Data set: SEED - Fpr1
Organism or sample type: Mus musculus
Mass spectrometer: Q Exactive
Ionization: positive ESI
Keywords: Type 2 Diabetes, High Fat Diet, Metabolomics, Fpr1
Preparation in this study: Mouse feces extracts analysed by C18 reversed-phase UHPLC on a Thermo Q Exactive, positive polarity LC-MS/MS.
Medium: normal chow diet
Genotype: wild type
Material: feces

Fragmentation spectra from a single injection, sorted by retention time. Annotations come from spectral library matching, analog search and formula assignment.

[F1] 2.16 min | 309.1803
- 309.1797 = 53 C16H25N2O4+ (precursor)
- 291.1694 = 60 C16H23N2O3+
- 264.1713 = 29
- 168.1021 = 596 C9H14NO2+
- 151.0755 = 52 C9H11O2+
- 142.0861 = 33
- 120.0809 = 48 C8H10N+
- 116.0709 = 30
- 114.0914 = 246 C6H12NO+
- 108.0526 = 25
- 107.0492 = 1000 C7H7O+
- 84.0810 = 37
- 72.0811 = 168 C4H10N+
- 70.0655 = 52 C4H8N+
Call: C16H25N2O4+; most likely C16H24N2O4 as [M+H]+. No structure assigned. Class: Carboxylic acids and derivatives.
Chance of each structure for C16H24N2O4 [M+H]+: CC(=O)NC(C(=O)NC(CO)Cc1ccc(O)cc1)C(C)C (in silico), p=0.19; none of these, p=0.81

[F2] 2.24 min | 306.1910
- 306.1920 = 1000 C14H28NO6+ (precursor)
- 288.1806 = 105 C14H26NO5+
- 270.1692 = 197 C14H24NO4+
- 252.1594 = 205 C14H22NO3+
- 246.1699 = 642 C12H24NO4+
- 228.1593 = 631 C12H22NO3+
- 226.1797 = 96 C13H24NO2+
- 210.1481 = 303 C12H20NO2+
- 156.0807 = 180 C11H10N+
- 132.0657 = 161 C5H10NO3+
- 116.0706 = 170 C5H10NO2+
- 86.0962 = 92 C5H12N+
- 84.0809 = 213 C5H10N+
- 70.0654 = 193 C4H8N+
Call: C14H28NO6+; most likely C14H27NO6 as [M+H]+. No structure assigned.

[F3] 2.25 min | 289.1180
- 289.1174 = 243 C15H17N2O4+ (precursor)
- 272.0910 = 522 C15H14NO4+
- 237.9081 = 61
- 226.0863 = 135 C14H12NO2+
- 216.1020 = 1000 C13H14NO2+
- 210.0912 = 148 C14H12NO+
- 188.0704 = 188 C11H10NO2+
- 180.0804 = 153 C13H10N+
- 170.0964 = 617 C12H12N+
- 144.0811 = 208 C10H10N+
- 130.1229 = 231
- 90.9767 = 63
- 84.0808 = 206 C5H10N+
- 70.0655 = 148 C4H8N+
Call: The ion is C15H17N2O4+.

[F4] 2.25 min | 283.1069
- 283.1102 = 58 C16H15N2O3+ (precursor)
- 189.0750 = 67
- 188.0707 = 1000 C11H10NO2+
- 146.0602 = 606 C9H8NO+
- 144.0810 = 135 C10H10N+
- 135.0917 = 28
- 134.0962 = 28
- 118.0651 = 38
- 116.0706 = 34
- 96.0444 = 107 C5H6NO+
- 89.0598 = 40
- 86.0965 = 28
- 84.0808 = 147
- 70.0654 = 90 C4H8N+
Call: The ion is C16H15N2O3+.
Chance of each structure for C16H15N2O3 [M]+: O=C(O)C(Cc1c[nH]c2ccccc12)[n+]1cccc(O)c1 (in silico), p=0.23; none of these, p=0.77

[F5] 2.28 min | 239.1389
- 239.1391 = 214 C12H19N2O3+ (precursor)
- 225.0869 = 461
- 221.1288 = 225 C12H17N2O2+
- 221.0446 = 67
- 211.1440 = 638 C11H19N2O2+
- 197.0921 = 173 C9H13N2O3+
- 194.1175 = 344 C11H16NO2+
- 175.1231 = 1000 C11H15N2+
- 148.1122 = 483 C10H14N+
- 130.0862 = 74 C6H12NO2+
- 107.0489 = 65 C7H7O+
- 89.0596 = 139
- 84.0808 = 410 C5H10N+
- 82.0651 = 77 C5H8N+
Call: The ion is C12H19N2O3+. Class: Carboxylic acids and derivatives.

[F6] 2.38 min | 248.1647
- 248.1647 = 1000 C15H22NO2+ (precursor)
- 224.9265 = 11
- 148.1121 = 379 C10H14N+
- 124.0870 = 36
- 119.0855 = 10
- 101.0596 = 91 C5H9O2+
- 86.0965 = 15 C5H12N+
- 84.0809 = 47 C5H10N+
- 83.0494 = 11
- 81.0701 = 14
- 72.0810 = 30 C4H10N+
- 70.0654 = 12
- 69.0701 = 11
- 55.0547 = 73 C4H7+
Call: The ion is C15H22NO2+.

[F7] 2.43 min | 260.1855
- 260.1841 = 144 C13H26NO4+ (precursor)
- 237.9078 = 49
- 225.1119 = 116
- 214.0977 = 150
- 207.1019 = 136
- 189.0914 = 255
- 179.1066 = 49 C11H15O2+
- 161.0961 = 144 C11H13O+
- 147.0801 = 53 C10H11O+
- 136.0757 = 96 C8H10NO+
- 84.0809 = 140 C5H10N+
- 74.0603 = 1000 C3H8NO+
- 70.0654 = 171 C4H8N+
- 56.0500 = 104 C3H6N+
Call: The ion is C13H26NO4+.

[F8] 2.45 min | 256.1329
- 256.1331 = 1000 C16H18NO2+ (precursor)
- 250.9384 = 22
- 232.9284 = 46
- 204.9339 = 19
- 157.0840 = 50
- 156.0809 = 646 C11H10N+
- 140.0685 = 26
- 126.0549 = 23
- 101.0597 = 228 C5H9O2+
- 98.0601 = 32 C5H8NO+
- 84.0808 = 26 C5H10N+
- 83.0494 = 63 C5H7O+
- 59.0495 = 31 C3H7O+
- 55.0547 = 135 C4H7+
Call: C16H18NO2+; most likely C16H18NO2 as [M]+. No structure assigned. Class: Pyridines and derivatives.
Chance of each structure for C16H18NO2 [M]+: O=C(O)CCCC[n+]1ccc(-c2ccccc2)cc1 (in silico), p=0.18; O=C(O)CCCC[n+]1cccc(-c2ccccc2)c1 (in silico), p=0.03; none of these, p=0.79

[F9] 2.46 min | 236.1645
- 236.1645 = 1000 C14H22NO2+ (precursor)
- 219.0297 = 23
- 213.9226 = 86
- 179.1060 = 49 C11H15O2+
- 177.1385 = 87
- 149.0593 = 21 C9H9O2+
- 136.1121 = 428 C9H14N+
- 126.0547 = 31 C6H8NO2+
- 121.0648 = 23 C8H9O+
- 101.0598 = 164 C5H9O2+
- 84.0807 = 88 C5H10N+
- 83.0489 = 51 C5H7O+
- 70.0654 = 21 C4H8N+
- 55.0547 = 108 C4H7+
Call: The ion is C14H22NO2+.

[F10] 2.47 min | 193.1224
- 193.1224 = 138 C12H17O2+ (precursor)
- 175.1119 = 64 C12H15O+
- 147.1169 = 71 C11H15+
- 147.0636 = 23
- 146.0601 = 106
- 135.0440 = 109 C8H7O2+
- 134.1045 = 53
- 133.1012 = 1000 C10H13+
- 131.0856 = 84 C10H11+
- 119.0854 = 31
- 105.0699 = 96 C8H9+
- 91.0543 = 121 C7H7+
- 67.0546 = 20
- 58.0656 = 34
Call: The ion is C12H17O2+.
Chance of each structure for C12H16O2 [M+H]+: CC(=O)OC1CC2CC1C1CC=CC21, p=0.22; C=C(C)C1C=CC2(C)OC(=O)CC2C1, p=0.06; none of these, p=0.72

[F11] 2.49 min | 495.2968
- 495.2966 = 1000 C28H39N4O4+ (precursor)
- 478.2701 = 64 C28H36N3O4+
- 466.2694 = 196 C27H36N3O4+
- 421.2131 = 65 C25H29N2O4+
- 271.0970 = 70
- 253.0852 = 60 C16H13O3+
- 225.0920 = 88 C15H13O2+
- 155.1178 = 142 C8H15N2O+
- 129.1387 = 59 C7H17N2+
- 112.1121 = 222 C7H14N+
- 100.0757 = 174 C5H10NO+
- 98.0965 = 74 C6H12N+
- 84.0809 = 180 C5H10N+
- 70.0651 = 65 C4H8N+
Call: C28H39N4O4+; most likely C28H38N4O4 as [M+H]+. No structure assigned. Class: Macrolactams.
Chance of each structure for C28H38N4O4 [M+H]+: O=C1CC2NCCCNCCCCN(CCCN1)C(=O)CCc1ccc(O)c(c1)Oc1ccc2cc1 (in silico), p=0.17; O=C1CC2NCCCNCCCCN(CCCN1)C(=O)C(Cc1ccc(O)cc1)c1cc2ccc1O (in silico), p=0.03; none of these, p=0.80

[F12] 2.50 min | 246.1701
- 224.0408 = 128
- 211.1327 = 243 C12H19O3+
- 193.1223 = 451 C12H17O2+
- 175.1115 = 115 C12H15O+
- 155.0703 = 147
- 151.1118 = 401 C10H15O+
- 147.1167 = 193 C11H15+
- 133.1012 = 1000 C10H13+
- 131.0853 = 114 C10H11+
- 124.0869 = 67
- 91.0542 = 112 C7H7+
- 86.0964 = 167
- 84.0807 = 215
- 70.0653 = 71
Call: The ion is C12H24NO4+.

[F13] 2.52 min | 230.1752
- 230.1752 = 944 C12H24NO3+ (precursor)
- 213.1683 = 64
- 212.1646 = 1000 C12H22NO2+
- 194.1538 = 25
- 130.1227 = 314 C7H16NO+
- 101.0597 = 370 C5H9O2+
- 100.0757 = 433 C5H10NO+
- 95.0855 = 109 C7H11+
- 86.0964 = 71 C5H12N+
- 84.0809 = 125 C5H10N+
- 83.0491 = 74 C5H7O+
- 72.0811 = 78 C4H10N+
- 70.0654 = 40
- 55.0547 = 126 C4H7+
Call: The ion is C12H24NO3+.

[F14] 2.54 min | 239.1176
- 239.1180 = 191 C15H15N2O+ (precursor)
- 221.0795 = 87
- 197.0818 = 23
- 149.0596 = 26
- 144.0809 = 1000 C10H10N+
- 133.0862 = 25
- 98.8928 = 24
- 89.0598 = 36
- 87.0440 = 41
- 84.0810 = 131 C5H10N+
- 81.9380 = 22
- 78.9849 = 25
- 74.8953 = 23
- 67.0547 = 25
Call: The ion is C15H15N2O+.
Chance of each structure: 1-[2-(1H-indol-3-yl)ethyl]pyrrole-2-carbaldehyde, O=Cc1cccn1CCc1c[nH]c2ccccc12 as [M+H]+, p=0.10; 1-[2-(1H-indol-3-yl)ethyl]piperidine-2,6-dione, O=C1CCCC(=O)N1CCc1c[nH]c2ccccc12 as [M+H-H2O]+, p=0.05; C#CC=CC(=O)NCCc1c[nH]c2ccccc12 as [M+H]+ (in silico), p=0.03; none of these, p=0.82

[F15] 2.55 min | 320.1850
- 320.1856 = 1000 C18H26NO4+ (precursor)
- 221.1365 = 11
- 220.1333 = 260 C13H18NO2+
- 184.1131 = 14 C13H14N+
- 131.9740 = 23
- 121.0646 = 13 C8H9O+
- 116.0708 = 34 C5H10NO2+
- 113.9637 = 33
- 101.0597 = 64 C5H9O2+
- 86.0966 = 24 C5H12N+
- 84.0808 = 83 C5H10N+
- 83.0493 = 29 C5H7O+
- 70.0655 = 24 C4H8N+
- 55.0547 = 47 C4H7+
Call: The ion is C18H26NO4+.

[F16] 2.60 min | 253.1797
- 235.1692 = 957 C15H23O2+
- 223.1694 = 572
- 217.1587 = 289
- 191.1429 = 331
- 175.1481 = 386 C13H19+
- 173.1325 = 253
- 135.1167 = 211 C10H15+
- 133.1012 = 224 C10H13+
- 123.1168 = 231 C9H15+
- 119.0856 = 359 C9H11+
- 109.1012 = 684 C8H13+
- 107.0855 = 434 C8H11+
- 95.0855 = 1000 C7H11+
- 81.0700 = 461 C6H9+
Call: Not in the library, but it fragments like b-Caryophyllene oxide (C=C1CCC2OC2(C)CCC2C1CC2(C)C) offset by +31.9898 = +O2. That gives C15H24O3 ([M+H]+). The scaffold is a hypothesis.

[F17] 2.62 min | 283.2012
- 283.2015 = 513 C15H27N2O3+ (precursor)
- 265.1618 = 46
- 264.1584 = 129
- 239.1257 = 88
- 237.1962 = 434 C14H25N2O+
- 219.1860 = 192 C14H23N2+
- 202.1589 = 44 C14H20N+
- 173.0959 = 76 C12H13O+
- 154.1226 = 83 C9H16NO+
- 130.0863 = 214 C6H12NO2+
- 95.0854 = 43 C7H11+
- 84.0809 = 1000 C5H10N+
- 82.0653 = 745 C5H8N+
- 70.0655 = 90 C4H8N+
Call: The ion is C15H27N2O3+. Class: Carboxylic acids and derivatives.

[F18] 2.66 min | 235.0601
- 235.0597 = 1000 C12H11O5+ (precursor)
- 207.0535 = 162
- 199.0392 = 145 C12H7O3+
- 189.0549 = 404 C11H9O3+
- 189.0429 = 459
- 179.1064 = 167
- 171.0444 = 134 C11H7O2+
- 171.0326 = 162
- 161.0596 = 699 C10H9O2+
- 145.0648 = 939 C10H9O+
- 133.0648 = 924 C9H9O+
- 117.0698 = 275 C9H9+
- 94.0651 = 143
- 57.0703 = 128
Call: Formula only (level 4): C12H10O5, [M+H]+.

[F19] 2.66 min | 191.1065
- 191.1066 = 279 C12H15O2+ (precursor)
- 173.0961 = 74 C12H13O+
- 163.1118 = 1000 C11H15O+
- 149.0961 = 205 C10H13O+
- 145.1012 = 285 C11H13+
- 135.1168 = 387 C10H15+
- 131.0855 = 325 C10H11+
- 121.1012 = 70 C9H13+
- 119.0855 = 192 C9H11+
- 107.0855 = 117 C8H11+
- 93.0699 = 139 C7H9+
- 91.0542 = 67 C7H7+
- 79.0544 = 141 C6H7+
- 67.0545 = 78 C5H7+
Call: The ion is C12H15O2+.

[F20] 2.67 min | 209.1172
- 209.1172 = 51 C12H17O3+ (precursor)
- 191.1066 = 552 C12H15O2+
- 164.1154 = 57
- 163.1117 = 906 C11H15O+
- 149.0961 = 221 C10H13O+
- 145.1011 = 190 C11H13+
- 135.1167 = 260 C10H15+
- 131.0855 = 116 C10H11+
- 122.1044 = 60
- 121.1011 = 1000 C9H13+
- 119.0855 = 125 C9H11+
- 107.0855 = 73 C8H11+
- 93.0699 = 92 C7H9+
- 79.0543 = 81 C6H7+
Call: The ion is C12H17O3+.

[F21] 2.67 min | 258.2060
- 258.2064 = 1000 C14H28NO3+ (precursor)
- 241.1986 = 17
- 240.1958 = 451 C14H26NO2+
- 240.1705 = 124
- 222.1854 = 85 C14H24NO+
- 144.1016 = 18 C7H14NO2+
- 140.0681 = 30
- 123.1169 = 57 C9H15+
- 95.0854 = 29 C7H11+
- 87.0442 = 40 C4H7O2+
- 86.0965 = 88 C5H12N+
- 84.0810 = 72 C5H10N+
- 81.0699 = 41 C6H9+
- 70.0653 = 39 C4H8N+
Call: C14H28NO3+; most likely C14H27NO3 as [M+H]+. No structure assigned.
Chance of each structure for C14H27NO3 [M+H]+: CC1NC(CCCCCCCC(=O)O)CCC1O, p=0.12; none of these, p=0.88

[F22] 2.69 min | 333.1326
- 298.1159 = 95
- 297.1116 = 829 C18H17O4+
- 279.1012 = 540 C18H15O3+
- 255.1013 = 73 C16H15O3+
- 237.0906 = 72 C16H13O2+
- 205.0858 = 213 C12H13O3+
- 187.0754 = 442 C12H11O2+
- 179.0701 = 99 C10H11O3+
- 173.1284 = 90
- 161.0598 = 101 C10H9O2+
- 149.0598 = 1000 C9H9O2+
- 145.0647 = 218 C10H9O+
- 123.0441 = 436 C7H7O2+
- 86.0966 = 84
Call: The ion is C18H21O6+.

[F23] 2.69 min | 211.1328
- 211.1326 = 190 C12H19O3+ (precursor)
- 193.1223 = 270 C12H17O2+
- 175.1118 = 109 C12H15O+
- 155.0703 = 198 C8H11O3+
- 151.1118 = 729 C10H15O+
- 147.1169 = 244 C11H15+
- 137.0597 = 73 C8H9O2+
- 133.1012 = 1000 C10H13+
- 131.0856 = 71 C10H11+
- 109.0648 = 96 C7H9O+
- 105.0699 = 112 C8H9+
- 93.0699 = 119 C7H9+
- 91.0542 = 104 C7H7+
- 69.0702 = 124 C5H9+
Call: [M+H]+, C12H18O3, CCC=CCC1C(=O)CCC1CC(=O)O, Jasmonic acid [level 2]. (Fatty Acyls)

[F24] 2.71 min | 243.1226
- 225.1121 = 124 C12H17O4+
- 207.1016 = 233 C12H15O3+
- 189.0910 = 190 C12H13O2+
- 180.1101 = 62
- 179.1067 = 1000 C11H15O2+
- 165.0911 = 558 C10H13O2+
- 161.0961 = 438 C11H13O+
- 147.0804 = 78 C10H11O+
- 137.0961 = 209 C9H13O+
- 133.1012 = 201 C10H13+
- 125.0597 = 82 C7H9O2+
- 119.0855 = 825 C9H11+
- 117.0698 = 63 C9H9+
- 91.0542 = 70 C7H7+
Call: The ion is C12H19O5+.

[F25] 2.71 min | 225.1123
- 207.1014 = 44 C12H15O3+
- 189.0910 = 81 C12H13O2+
- 179.1066 = 405 C11H15O2+
- 165.0910 = 297 C10H13O2+
- 161.0961 = 360 C11H13O+
- 147.0804 = 75 C10H11O+
- 137.0961 = 287 C9H13O+
- 133.1012 = 262 C10H13+
- 125.0597 = 77 C7H9O2+
- 120.0888 = 54
- 119.0855 = 1000 C9H11+
- 117.0698 = 79 C9H9+
- 105.0699 = 36
- 91.0542 = 133 C7H7+
Call: The ion is C12H17O4+.

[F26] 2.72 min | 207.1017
- 207.1014 = 159 C12H15O3+ (precursor)
- 189.0910 = 293 C12H13O2+
- 179.1066 = 220 C11H15O2+
- 163.1117 = 130 C11H15O+
- 161.0961 = 1000 C11H13O+
- 143.9969 = 166
- 143.0856 = 156 C11H11+
- 133.1012 = 301 C10H13+
- 125.0597 = 229 C7H9O2+
- 119.0855 = 551 C9H11+
- 117.0699 = 156 C9H9+
- 105.0699 = 156 C8H9+
- 91.0542 = 200 C7H7+
- 84.9598 = 394
Call: The ion is C12H15O3+.
Chance of each structure for C12H14O3 [M+H]+: 4-methyl-2-oxatricyclo[6.3.1.04,12]dodec-7-ene-3,9-dione, CC12CCC=C3C(=O)CCC(OC1=O)C32, p=0.08; 3a,4,5,6,9,10-hexahydro-1H-benzo[d][1]benzofuran-2,8-dione, O=C1C=C2CCCC3OC(=O)CC23CC1, p=0.08; CC12CCC(=O)C1C1(C=CC(=O)O1)CC2, p=0.06; none of these, p=0.78

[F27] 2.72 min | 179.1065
- 179.1066 = 177 C11H15O2+ (precursor)
- 161.0961 = 126 C11H13O+
- 137.0961 = 112 C9H13O+
- 133.1011 = 272 C10H13+
- 120.0888 = 58
- 119.0855 = 1000 C9H11+
- 119.0493 = 23
- 117.0698 = 58 C9H9+
- 105.0698 = 45 C8H9+
- 91.0542 = 193 C7H7+
Call: Level 3: related to the [M+H-H2O]+ ion of 3-hydroxy-4,6-nonadienoic acid, CCC=CC=CC(O)CC(=O)O, with +C2H2 (+26.0157 Da). Ion formula C11H15O2+. Reads as C2H2 more (two carbons and a double bond). Treat the relationship as a lead only. Possibly an in-source product of F24.

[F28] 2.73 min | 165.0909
- 165.0910 = 51 C10H13O2+ (precursor)
- 147.0804 = 45 C10H11O+
- 142.9674 = 23
- 141.9783 = 39
- 137.0962 = 260 C9H13O+
- 120.0889 = 52
- 119.0856 = 1000 C9H11+
- 93.0699 = 23
- 91.0542 = 254 C7H7+
- 69.0338 = 23
Call: The ion is C10H13O2+.

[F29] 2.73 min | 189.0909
- 189.0911 = 420 C12H13O2+ (precursor)
- 171.0805 = 85 C12H11O+
- 166.9812 = 113
- 162.0551 = 819
- 161.0961 = 1000 C11H13O+
- 148.9774 = 75
- 147.0803 = 93 C10H11O+
- 143.0854 = 193 C11H11+
- 133.1011 = 165 C10H13+
- 119.0858 = 78 C9H11+
- 117.0699 = 160 C9H9+
- 105.0699 = 126 C8H9+
- 91.0541 = 210 C7H7+
- 88.9526 = 76
Call: The ion is C12H13O2+.
Chance of each structure for C12H14O3 [M+H-H2O]+: 7-(5-oxocyclopenten-1-yl)hept-5-ynoic acid, O=C(O)CCCC#CCC1=CCCC1=O, p=0.07; 9-butylidene-8,10-dioxatricyclo[4.3.1.01,6]dec-4-en-7-one, CCCC=C1OC(=O)C23C=CCCC12O3, p=0.03; none of these, p=0.90

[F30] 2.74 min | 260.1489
- 243.1225 = 218 C12H19O5+
- 225.1122 = 464 C12H17O4+
- 207.1015 = 265 C12H15O3+
- 189.0911 = 148 C12H13O2+
- 180.1100 = 67
- 179.1067 = 1000 C11H15O2+
- 165.0911 = 522 C10H13O2+
- 161.0962 = 247 C11H13O+
- 147.0804 = 57 C10H11O+
- 137.0960 = 92 C9H13O+
- 133.1012 = 63 C10H13+
- 119.0855 = 389 C9H11+
- 84.0807 = 45
- 70.0655 = 47
Call: The ion is C12H22NO5+.
